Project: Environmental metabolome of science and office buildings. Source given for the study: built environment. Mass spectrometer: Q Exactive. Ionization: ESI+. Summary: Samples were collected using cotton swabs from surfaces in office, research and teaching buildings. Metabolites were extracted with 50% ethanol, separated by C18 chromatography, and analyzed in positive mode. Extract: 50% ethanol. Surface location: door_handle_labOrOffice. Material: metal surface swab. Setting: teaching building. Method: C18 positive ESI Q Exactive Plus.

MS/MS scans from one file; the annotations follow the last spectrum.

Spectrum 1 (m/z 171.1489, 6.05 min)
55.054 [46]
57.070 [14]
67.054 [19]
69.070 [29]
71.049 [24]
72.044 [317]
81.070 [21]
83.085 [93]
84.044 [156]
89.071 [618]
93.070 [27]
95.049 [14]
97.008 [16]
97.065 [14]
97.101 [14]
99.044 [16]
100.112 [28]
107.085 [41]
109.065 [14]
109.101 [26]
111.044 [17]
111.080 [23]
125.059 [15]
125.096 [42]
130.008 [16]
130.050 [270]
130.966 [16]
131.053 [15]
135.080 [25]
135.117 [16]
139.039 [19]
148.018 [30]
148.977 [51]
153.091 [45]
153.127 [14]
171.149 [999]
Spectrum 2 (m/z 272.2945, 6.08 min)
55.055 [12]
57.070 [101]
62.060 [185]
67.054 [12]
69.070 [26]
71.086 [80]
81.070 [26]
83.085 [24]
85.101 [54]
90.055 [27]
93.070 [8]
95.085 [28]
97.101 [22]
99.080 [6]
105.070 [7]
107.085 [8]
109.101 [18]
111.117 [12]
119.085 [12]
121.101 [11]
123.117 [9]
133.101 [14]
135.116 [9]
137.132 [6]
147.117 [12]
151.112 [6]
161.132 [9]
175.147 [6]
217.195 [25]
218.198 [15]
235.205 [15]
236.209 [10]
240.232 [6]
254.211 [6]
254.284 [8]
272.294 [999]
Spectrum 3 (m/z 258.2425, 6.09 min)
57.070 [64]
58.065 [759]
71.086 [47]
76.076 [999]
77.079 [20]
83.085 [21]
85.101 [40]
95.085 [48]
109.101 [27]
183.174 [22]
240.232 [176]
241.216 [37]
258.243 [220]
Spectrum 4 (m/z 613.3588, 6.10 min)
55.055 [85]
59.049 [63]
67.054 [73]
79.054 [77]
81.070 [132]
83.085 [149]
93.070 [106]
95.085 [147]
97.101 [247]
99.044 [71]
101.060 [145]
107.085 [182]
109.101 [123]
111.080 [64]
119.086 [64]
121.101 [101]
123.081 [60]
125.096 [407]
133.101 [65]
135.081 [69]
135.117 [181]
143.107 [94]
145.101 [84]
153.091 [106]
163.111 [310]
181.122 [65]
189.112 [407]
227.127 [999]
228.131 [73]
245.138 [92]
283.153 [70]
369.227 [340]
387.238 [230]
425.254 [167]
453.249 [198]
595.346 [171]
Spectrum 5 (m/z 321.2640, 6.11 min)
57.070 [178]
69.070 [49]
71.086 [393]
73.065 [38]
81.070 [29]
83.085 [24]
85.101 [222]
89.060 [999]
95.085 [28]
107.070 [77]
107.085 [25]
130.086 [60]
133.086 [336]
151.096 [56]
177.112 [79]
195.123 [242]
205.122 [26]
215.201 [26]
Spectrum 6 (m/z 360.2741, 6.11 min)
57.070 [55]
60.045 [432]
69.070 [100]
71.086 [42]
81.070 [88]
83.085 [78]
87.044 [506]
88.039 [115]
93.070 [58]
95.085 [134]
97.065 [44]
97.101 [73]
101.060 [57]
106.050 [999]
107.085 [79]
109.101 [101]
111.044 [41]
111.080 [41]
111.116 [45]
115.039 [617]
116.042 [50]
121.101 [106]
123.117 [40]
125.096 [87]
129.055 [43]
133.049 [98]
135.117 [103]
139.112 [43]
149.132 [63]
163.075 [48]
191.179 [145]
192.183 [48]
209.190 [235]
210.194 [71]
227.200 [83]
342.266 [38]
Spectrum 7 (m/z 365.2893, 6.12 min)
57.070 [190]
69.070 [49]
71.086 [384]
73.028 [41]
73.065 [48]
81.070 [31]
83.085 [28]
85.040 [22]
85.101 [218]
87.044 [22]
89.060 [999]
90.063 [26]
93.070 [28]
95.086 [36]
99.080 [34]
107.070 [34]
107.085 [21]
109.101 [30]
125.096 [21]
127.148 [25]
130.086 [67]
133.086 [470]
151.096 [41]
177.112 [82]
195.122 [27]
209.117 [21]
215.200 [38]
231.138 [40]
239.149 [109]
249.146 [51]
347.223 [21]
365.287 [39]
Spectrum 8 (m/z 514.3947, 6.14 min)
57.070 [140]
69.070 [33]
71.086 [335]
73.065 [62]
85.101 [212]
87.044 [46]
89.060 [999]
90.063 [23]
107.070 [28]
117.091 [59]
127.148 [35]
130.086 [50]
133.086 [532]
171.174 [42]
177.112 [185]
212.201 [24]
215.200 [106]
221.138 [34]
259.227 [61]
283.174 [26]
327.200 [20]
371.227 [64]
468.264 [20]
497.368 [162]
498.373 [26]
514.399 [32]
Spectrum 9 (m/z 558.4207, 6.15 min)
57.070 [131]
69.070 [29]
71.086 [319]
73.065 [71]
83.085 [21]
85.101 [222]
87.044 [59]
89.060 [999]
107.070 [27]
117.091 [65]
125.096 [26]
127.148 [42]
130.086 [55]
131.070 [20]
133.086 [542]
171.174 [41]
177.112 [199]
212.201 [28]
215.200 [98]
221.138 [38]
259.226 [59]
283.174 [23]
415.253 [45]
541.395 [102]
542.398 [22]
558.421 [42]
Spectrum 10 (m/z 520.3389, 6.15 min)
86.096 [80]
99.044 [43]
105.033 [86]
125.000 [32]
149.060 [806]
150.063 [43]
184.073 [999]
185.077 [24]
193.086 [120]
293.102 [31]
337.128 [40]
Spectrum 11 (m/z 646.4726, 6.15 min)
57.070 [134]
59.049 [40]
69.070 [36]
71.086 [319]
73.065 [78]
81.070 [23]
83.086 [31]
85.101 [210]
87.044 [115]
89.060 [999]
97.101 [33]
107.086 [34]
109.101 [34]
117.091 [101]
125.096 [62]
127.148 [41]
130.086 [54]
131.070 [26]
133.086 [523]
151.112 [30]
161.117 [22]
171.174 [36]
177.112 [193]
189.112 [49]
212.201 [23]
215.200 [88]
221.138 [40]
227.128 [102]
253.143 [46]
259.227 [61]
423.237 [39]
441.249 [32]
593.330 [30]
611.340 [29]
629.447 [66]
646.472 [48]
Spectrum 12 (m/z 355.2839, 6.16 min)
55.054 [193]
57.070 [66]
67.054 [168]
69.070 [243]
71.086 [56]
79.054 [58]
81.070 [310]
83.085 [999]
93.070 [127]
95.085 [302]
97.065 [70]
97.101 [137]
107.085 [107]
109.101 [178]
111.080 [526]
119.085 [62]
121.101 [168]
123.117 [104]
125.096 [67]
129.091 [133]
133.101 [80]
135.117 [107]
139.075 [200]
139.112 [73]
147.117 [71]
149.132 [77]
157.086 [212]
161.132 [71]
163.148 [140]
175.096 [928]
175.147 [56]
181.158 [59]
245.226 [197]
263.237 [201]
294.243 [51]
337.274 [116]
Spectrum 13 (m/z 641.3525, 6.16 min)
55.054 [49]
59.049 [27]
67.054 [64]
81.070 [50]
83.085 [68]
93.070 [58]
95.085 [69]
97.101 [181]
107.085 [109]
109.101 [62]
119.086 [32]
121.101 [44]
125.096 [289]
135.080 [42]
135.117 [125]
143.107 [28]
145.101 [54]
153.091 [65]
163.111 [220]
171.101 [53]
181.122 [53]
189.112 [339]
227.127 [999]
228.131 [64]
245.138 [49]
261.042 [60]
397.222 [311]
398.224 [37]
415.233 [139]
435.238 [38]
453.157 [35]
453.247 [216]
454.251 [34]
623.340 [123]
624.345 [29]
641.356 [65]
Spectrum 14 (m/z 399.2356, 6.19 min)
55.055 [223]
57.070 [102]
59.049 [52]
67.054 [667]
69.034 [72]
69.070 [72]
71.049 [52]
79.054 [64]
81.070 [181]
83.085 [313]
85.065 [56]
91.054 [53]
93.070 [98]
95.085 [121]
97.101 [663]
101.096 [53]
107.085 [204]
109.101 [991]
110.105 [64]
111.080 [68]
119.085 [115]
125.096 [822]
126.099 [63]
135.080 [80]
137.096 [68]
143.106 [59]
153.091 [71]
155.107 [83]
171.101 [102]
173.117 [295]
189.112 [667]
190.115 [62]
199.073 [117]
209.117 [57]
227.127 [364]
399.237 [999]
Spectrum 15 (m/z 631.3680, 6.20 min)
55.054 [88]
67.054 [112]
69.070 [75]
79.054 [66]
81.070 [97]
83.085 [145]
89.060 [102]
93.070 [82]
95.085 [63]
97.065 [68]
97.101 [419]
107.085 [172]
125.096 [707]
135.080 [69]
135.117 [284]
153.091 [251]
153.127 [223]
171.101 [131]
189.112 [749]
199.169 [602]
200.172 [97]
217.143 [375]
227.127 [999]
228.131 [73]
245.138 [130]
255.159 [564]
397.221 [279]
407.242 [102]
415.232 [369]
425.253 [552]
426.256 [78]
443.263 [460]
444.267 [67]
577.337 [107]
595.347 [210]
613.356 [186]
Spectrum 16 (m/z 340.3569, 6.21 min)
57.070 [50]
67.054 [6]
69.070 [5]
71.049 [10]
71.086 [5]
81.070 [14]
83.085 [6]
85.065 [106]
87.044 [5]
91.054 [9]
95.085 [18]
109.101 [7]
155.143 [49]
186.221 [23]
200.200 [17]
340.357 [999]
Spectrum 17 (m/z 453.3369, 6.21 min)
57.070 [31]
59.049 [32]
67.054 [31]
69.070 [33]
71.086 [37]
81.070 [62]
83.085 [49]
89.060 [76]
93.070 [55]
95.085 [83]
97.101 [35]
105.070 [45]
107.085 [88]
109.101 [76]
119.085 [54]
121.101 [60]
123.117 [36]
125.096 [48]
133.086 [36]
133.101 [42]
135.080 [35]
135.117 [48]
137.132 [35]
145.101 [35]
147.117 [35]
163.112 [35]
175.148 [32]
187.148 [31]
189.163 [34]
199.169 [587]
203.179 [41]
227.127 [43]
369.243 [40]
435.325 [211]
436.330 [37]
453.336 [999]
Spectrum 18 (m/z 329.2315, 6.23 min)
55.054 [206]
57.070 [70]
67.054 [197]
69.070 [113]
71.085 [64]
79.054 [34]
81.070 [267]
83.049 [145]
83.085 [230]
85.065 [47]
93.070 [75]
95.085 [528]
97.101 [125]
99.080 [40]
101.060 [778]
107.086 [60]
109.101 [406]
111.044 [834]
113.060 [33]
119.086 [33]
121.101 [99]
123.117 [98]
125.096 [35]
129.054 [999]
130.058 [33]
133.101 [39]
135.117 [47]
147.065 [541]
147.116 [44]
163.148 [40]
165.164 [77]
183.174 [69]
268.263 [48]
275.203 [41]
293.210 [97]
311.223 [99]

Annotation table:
1 (171.1489): Likely formula C9H18N2O ([M+H]+, ion C9H19N2O+).
Fragment ions: m/z 171.149 precursor; m/z 125.096 C8H13O+ (CH6N2 lost); m/z 109.101 C8H13+ (CH6N2O lost); m/z 107.085 C8H11+ (CH8N2O lost); m/z 100.112 C6H14N+ (C3H5NO lost); m/z 93.070 C7H9+ (C2H10N2O lost); m/z 89.071 C3H9N2O+ (C6H10 lost); m/z 84.044 C4H6NO+ (C5H13N lost); m/z 83.085 C6H11+ (C3H8N2O lost); m/z 72.044 C3H6NO+ (C6H13N lost); m/z 69.070 C5H9+; m/z 55.054 C4H7+
Structure candidates for C9H18N2O [M+H]+, most likely first: 3-Cyclohexyl-1,1-dimethylurea, CN(C)C(=O)NC1CCCCC1: 14%; none of these: 86%
2 (272.2945): Likely formula C17H37NO ([M+H]+, ion C17H38NO+). (p = 0.98).
Fragment ions: m/z 272.294 precursor; m/z 254.284 C17H36N+ (H2O lost); m/z 123.117 C9H15+; m/z 111.117 C8H15+; m/z 109.101 C8H13+; m/z 97.101 C7H13+; m/z 95.085 C7H11+; m/z 85.101 C6H13+; m/z 83.085 C6H11+; m/z 81.070 C6H9+; m/z 71.086 C5H11+; m/z 69.070 C5H9+; m/z 67.054 C5H7+; m/z 62.060 C2H8NO+; m/z 57.070 C4H9+; m/z 55.055 C4H7+
3 (258.2425): Likely formula C15H31NO2 ([M+H]+, ion C15H32NO2+). Class: Fatty Acyls.
Fragment ions: m/z 258.243 precursor; m/z 240.232 C15H30NO+ (H2O lost); m/z 95.085 C7H11+; m/z 85.101 C6H13+; m/z 76.076 C3H10NO+; m/z 71.086 C5H11+; m/z 58.065 C3H8N+; m/z 57.070 C4H9+
Structure candidates for C15H31NO2 [M+H]+, most likely first: Lauric isopropanolamide, CCCCCCCCCCCC(=O)NCC(C)O: 30%; N-(3-hydroxypropyl)dodecanamide, CCCCCCCCCCCC(=O)NCCCO: 3%; none of these: 67%
4 (613.3588): Likely formula C32H52O11 ([M+H]+, ion C32H53O11+).
Fragment ions: m/z 595.346 C32H51O10+ (H2O lost); m/z 453.249 C24H37O8+; m/z 425.254 C23H37O7+; m/z 387.238 C20H35O7+; m/z 369.227 C20H33O6+; m/z 283.153 C15H23O5+; m/z 245.138 C12H21O5+; m/z 227.127 C12H19O4+; m/z 189.112 C9H17O4+; m/z 181.122 C11H17O2+; m/z 163.111 C11H15O+; m/z 153.091 C9H13O2+; m/z 145.101 C11H13+; m/z 143.107 C8H15O2+; m/z 135.117 C10H15+; m/z 135.081 C9H11O+; m/z 133.101 C10H13+; m/z 125.096 C8H13O+; m/z 123.081 C8H11O+; m/z 121.101 C9H13+; m/z 119.086 C9H11+; m/z 111.080 C7H11O+; m/z 109.101 C8H13+; m/z 107.085 C8H11+; m/z 101.060 C5H9O2+; m/z 99.044 C5H7O2+; m/z 97.101 C7H13+; m/z 95.085 C7H11+; m/z 93.070 C7H9+; m/z 83.085 C6H11+; m/z 81.070 C6H9+; m/z 79.054 C6H7+; m/z 67.054 C5H7+; m/z 59.049 C3H7O+; m/z 55.055 C4H7+
5 (321.2640): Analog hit: 3,6,9,12-Tetraoxatetracosan-1-ol | CCCCCCCCCCCCOCCOCCOCCOCCO | [M+H]+ | delta -42.0470 | -C3H6. Likely C17H36O5, observed as [M+H]+. Reads as C3H6 fewer (shorter chain). The link is tentative.
Fragment ions: m/z 215.201 C13H27O2+; m/z 195.123 C8H19O5+; m/z 151.096 C6H15O4+; m/z 107.070 C4H11O3+; m/z 85.101 C6H13+; m/z 83.085 C6H11+; m/z 73.065 C4H9O+; m/z 71.086 C5H11+; m/z 69.070 C5H9+; m/z 57.070 C4H9+
6 (360.2741): Likely formula C19H37NO5 ([M+H]+, ion C19H38NO5+). Class: Carboxylic acids and derivatives. (p = 0.93).
Fragment ions: m/z 227.200 C14H27O2+; m/z 209.190 C14H25O+; m/z 191.179 C14H23+; m/z 163.075 C10H11O2+; m/z 149.132 C11H17+; m/z 139.112 C9H15O+; m/z 135.117 C10H15+; m/z 133.049 C5H9O4+; m/z 129.055 C6H9O3+; m/z 125.096 C8H13O+; m/z 121.101 C9H13+; m/z 115.039 C5H7O3+; m/z 111.116 C8H15+; m/z 111.080 C7H11O+; m/z 111.044 C6H7O2+; m/z 109.101 C8H13+; m/z 107.085 C8H11+; m/z 106.050 C3H8NO3+; m/z 101.060 C5H9O2+; m/z 97.101 C7H13+; m/z 97.065 C6H9O+; m/z 95.085 C7H11+; m/z 93.070 C7H9+; m/z 88.039 C3H6NO2+; m/z 87.044 C4H7O2+; m/z 83.085 C6H11+; m/z 81.070 C6H9+; m/z 71.086 C5H11+; m/z 69.070 C5H9+; m/z 60.045 C2H6NO+; m/z 57.070 C4H9+
7 (365.2893): Level 3: related to the [M+H]+ ion of Laureth-5, CCCCCCCCCCCCOCCOCCOCCOCCOCCO, with -C3H6 (-42.0470 Da). That gives C19H40O6 ([M+H]+). Reads as C3H6 fewer (shorter chain). The formula is firmer than the structure.
Fragment ions: m/z 365.287 precursor; m/z 239.149 C10H23O6+; m/z 195.122 C8H19O5+; m/z 177.112 C8H17O4+; m/z 151.096 C6H15O4+; m/z 133.086 C6H13O3+; m/z 127.148 C9H19+; m/z 89.060 C4H9O2+; m/z 87.044 C4H7O2+; m/z 85.101 C6H13+; m/z 83.085 C6H11+; m/z 73.065 C4H9O+; m/z 71.086 C5H11+; m/z 69.070 C5H9+; m/z 57.070 C4H9+
8 (514.3947): Likely formula C25H52O9 ([M+NH4]+, ion C25H56NO9+). Class: Organooxygen compounds.
Fragment ions: m/z 514.399 precursor; m/z 497.368 C25H53O9+ (NH3 lost); m/z 371.227 C16H35O9+; m/z 259.227 C15H31O3+; m/z 215.200 C13H27O2+; m/z 177.112 C8H17O4+; m/z 171.174 C11H23O+; m/z 133.086 C6H13O3+; m/z 117.091 C6H13O2+; m/z 89.060 C4H9O2+; m/z 87.044 C4H7O2+; m/z 85.101 C6H13+; m/z 73.065 C4H9O+; m/z 71.086 C5H11+; m/z 57.070 C4H9+
Structure candidates for C25H52O9 [M+NH4]+, most likely first: CCCCCCCCCOCCOCCOCCOCCOCCOCCOCCOCCO: 46%; CC(C)CCCCCCOCCOCCOCCOCCOCCOCCOCCOCCO (in silico): 3%; none of these: 51%
9 (558.4207): The ion is C27H60NO10+. Class: Organooxygen compounds.
Fragment ions: m/z 558.421 precursor; m/z 541.395 C27H57O10+ (NH3 lost); m/z 415.253 C18H39O10+; m/z 259.226 C15H31O3+; m/z 215.200 C13H27O2+; m/z 177.112 C8H17O4+; m/z 171.174 C11H23O+; m/z 133.086 C6H13O3+; m/z 127.148 C9H19+; m/z 117.091 C6H13O2+; m/z 89.060 C4H9O2+; m/z 87.044 C4H7O2+; m/z 85.101 C6H13+; m/z 73.065 C4H9O+; m/z 71.086 C5H11+; m/z 57.070 C4H9+
10 (520.3389): Likely formula C26H50NO7P ([M+H]+, ion C26H51NO7P+). Class: Glycerophospholipids.
Fragment ions: m/z 193.086 C11H13O3+; m/z 184.073 C5H15NO4P+; m/z 149.060 C9H9O2+; m/z 105.033 C7H5O+; m/z 99.044 C5H7O2+; m/z 86.096 C5H12N+
11 (646.4726): The ion is C31H68NO12+. Class: Organooxygen compounds. (p = 1.00).
Fragment ions: m/z 646.472 precursor; m/z 629.447 C31H65O12+ (NH3 lost); m/z 259.227 C15H31O3+; m/z 253.143 C14H21O4+; m/z 227.128 C12H19O4+; m/z 221.138 C10H21O5+; m/z 215.200 C13H27O2+; m/z 189.112 C9H17O4+; m/z 177.112 C8H17O4+; m/z 133.086 C6H13O3+; m/z 127.148 C9H19+; m/z 125.096 C8H13O+; m/z 117.091 C6H13O2+; m/z 89.060 C4H9O2+; m/z 87.044 C4H7O2+; m/z 85.101 C6H13+; m/z 73.065 C4H9O+; m/z 71.086 C5H11+; m/z 57.070 C4H9+
12 (355.2839): Likely formula C21H38O4 ([M+H]+, ion C21H39O4+). Class: Fatty Acyls. (p = 0.90).
Fragment ions: m/z 337.274 C21H37O3+ (H2O lost); m/z 263.237 C18H31O+ (C3H8O3 lost); m/z 245.226 C18H29+; m/z 181.158 C12H21O+; m/z 175.147 C13H19+; m/z 175.096 C8H15O4+; m/z 163.148 C12H19+; m/z 161.132 C12H17+; m/z 157.086 C8H13O3+; m/z 149.132 C11H17+; m/z 147.117 C11H15+; m/z 139.112 C9H15O+; m/z 139.075 C8H11O2+; m/z 135.117 C10H15+; m/z 133.101 C10H13+; m/z 129.091 C7H13O2+; m/z 125.096 C8H13O+; m/z 123.117 C9H15+; m/z 121.101 C9H13+; m/z 119.085 C9H11+; m/z 111.080 C7H11O+; m/z 109.101 C8H13+; m/z 107.085 C8H11+; m/z 97.101 C7H13+; m/z 97.065 C6H9O+; m/z 95.085 C7H11+; m/z 93.070 C7H9+; m/z 83.085 C6H11+; m/z 81.070 C6H9+; m/z 79.054 C6H7+; m/z 71.086 C5H11+; m/z 69.070 C5H9+; m/z 67.054 C5H7+; m/z 57.070 C4H9+; m/z 55.054 C4H7+
13 (641.3525): Formula only (level 4): ion C33H53O12+; adduct uncertain.
Fragment ions: m/z 641.356 precursor; m/z 623.340 C33H51O11+ (H2O lost); m/z 453.247 C24H37O8+; m/z 415.233 C21H35O8+; m/z 397.222 C21H33O7+; m/z 245.138 C12H21O5+; m/z 227.127 C12H19O4+; m/z 189.112 C9H17O4+; m/z 181.122 C11H17O2+; m/z 171.101 C9H15O3+; m/z 163.111 C11H15O+; m/z 153.091 C9H13O2+; m/z 145.101 C11H13+; m/z 135.117 C10H15+; m/z 135.080 C9H11O+; m/z 125.096 C8H13O+; m/z 121.101 C9H13+; m/z 109.101 C8H13+; m/z 107.085 C8H11+; m/z 97.101 C7H13+; m/z 95.085 C7H11+; m/z 93.070 C7H9+; m/z 83.085 C6H11+; m/z 81.070 C6H9+; m/z 67.054 C5H7+; m/z 55.054 C4H7+
14 (399.2356): The ion is C21H35O7+. May be an in-source fragment.
Fragment ions: m/z 399.237 precursor; m/z 227.127 C12H19O4+; m/z 209.117 C12H17O3+; m/z 189.112 C9H17O4+; m/z 173.117 C9H17O3+; m/z 171.101 C9H15O3+; m/z 155.107 C9H15O2+; m/z 153.091 C9H13O2+; m/z 143.106 C8H15O2+; m/z 137.096 C9H13O+; m/z 135.080 C9H11O+; m/z 125.096 C8H13O+; m/z 119.085 C9H11+; m/z 111.080 C7H11O+; m/z 109.101 C8H13+; m/z 107.085 C8H11+; m/z 101.096 C6H13O+; m/z 97.101 C7H13+; m/z 95.085 C7H11+; m/z 93.070 C7H9+; m/z 91.054 C7H7+; m/z 85.065 C5H9O+; m/z 83.085 C6H11+; m/z 81.070 C6H9+; m/z 79.054 C6H7+; m/z 71.049 C4H7O+; m/z 69.070 C5H9+; m/z 69.034 C4H5O+; m/z 67.054 C5H7+; m/z 59.049 C3H7O+; m/z 57.070 C4H9+; m/z 55.055 C4H7+
15 (631.3680): The ion is C32H55O12+. Class: Glycerolipids. (p = 0.99).
Fragment ions: m/z 613.356 C32H53O11+ (H2O lost); m/z 595.347 C32H51O10+ (2 H2O lost); m/z 577.337 C32H49O9+ (3 H2O lost); m/z 443.263 C23H39O8+; m/z 425.253 C23H37O7+; m/z 415.232 C21H35O8+; m/z 407.242 C23H35O6+; m/z 397.221 C21H33O7+; m/z 255.159 C14H23O4+; m/z 245.138 C12H21O5+; m/z 227.127 C12H19O4+; m/z 217.143 C11H21O4+; m/z 199.169 C12H23O2+; m/z 189.112 C9H17O4+; m/z 171.101 C9H15O3+; m/z 153.127 C10H17O+; m/z 153.091 C9H13O2+; m/z 135.117 C10H15+; m/z 135.080 C9H11O+; m/z 125.096 C8H13O+; m/z 107.085 C8H11+; m/z 97.101 C7H13+; m/z 97.065 C6H9O+; m/z 95.085 C7H11+; m/z 93.070 C7H9+; m/z 89.060 C4H9O2+; m/z 83.085 C6H11+; m/z 81.070 C6H9+; m/z 79.054 C6H7+; m/z 69.070 C5H9+; m/z 67.054 C5H7+; m/z 55.054 C4H7+
16 (340.3569): Likely formula C22H46NO ([M]+, ion C22H46NO+).
Fragment ions: m/z 340.357 precursor; m/z 200.200 C12H26NO+; m/z 186.221 C12H28N+; m/z 155.143 C10H19O+; m/z 109.101 C8H13+; m/z 95.085 C7H11+; m/z 85.065 C5H9O+; m/z 83.085 C6H11+; m/z 81.070 C6H9+; m/z 71.086 C5H11+; m/z 71.049 C4H7O+; m/z 69.070 C5H9+; m/z 67.054 C5H7+; m/z 57.070 C4H9+
17 (453.3369): Ion formula probably C30H45O3+. (p = 0.81).
Fragment ions: m/z 453.336 precursor; m/z 435.325 C30H43O2+ (H2O lost); m/z 369.243 C24H33O3+ (C6H12 lost); m/z 203.179 C15H23+; m/z 199.169 C12H23O2+; m/z 189.163 C14H21+; m/z 187.148 C14H19+; m/z 175.148 C13H19+; m/z 163.112 C11H15O+; m/z 147.117 C11H15+; m/z 145.101 C11H13+; m/z 137.132 C10H17+; m/z 135.117 C10H15+; m/z 135.080 C9H11O+; m/z 133.101 C10H13+; m/z 125.096 C8H13O+; m/z 123.117 C9H15+; m/z 121.101 C9H13+; m/z 119.085 C9H11+; m/z 109.101 C8H13+; m/z 107.085 C8H11+; m/z 105.070 C8H9+; m/z 97.101 C7H13+; m/z 95.085 C7H11+; m/z 93.070 C7H9+; m/z 83.085 C6H11+; m/z 81.070 C6H9+; m/z 71.086 C5H11+; m/z 69.070 C5H9+; m/z 67.054 C5H7+; m/z 59.049 C3H7O+; m/z 57.070 C4H9+
18 (329.2315): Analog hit: FA 18:2;O | [M+H]+ | delta +31.9898 | +O2. Ion C18H33O5+, neutral C18H32O5. The formula is firmer than the structure.
Fragment ions: m/z 293.210 C18H29O3+ (2 H2O lost); m/z 163.148 C12H19+; m/z 147.116 C11H15+; m/z 135.117 C10H15+; m/z 133.101 C10H13+; m/z 129.054 C6H9O3+; m/z 125.096 C8H13O+; m/z 123.117 C9H15+; m/z 121.101 C9H13+; m/z 119.086 C9H11+; m/z 113.060 C6H9O2+; m/z 111.044 C6H7O2+; m/z 109.101 C8H13+; m/z 107.086 C8H11+; m/z 101.060 C5H9O2+; m/z 99.080 C6H11O+; m/z 97.101 C7H13+; m/z 95.085 C7H11+; m/z 93.070 C7H9+; m/z 85.065 C5H9O+; m/z 83.085 C6H11+; m/z 83.049 C5H7O+; m/z 81.070 C6H9+; m/z 79.054 C6H7+; m/z 71.085 C5H11+; m/z 69.070 C5H9+; m/z 67.054 C5H7+; m/z 57.070 C4H9+; m/z 55.054 C4H7+
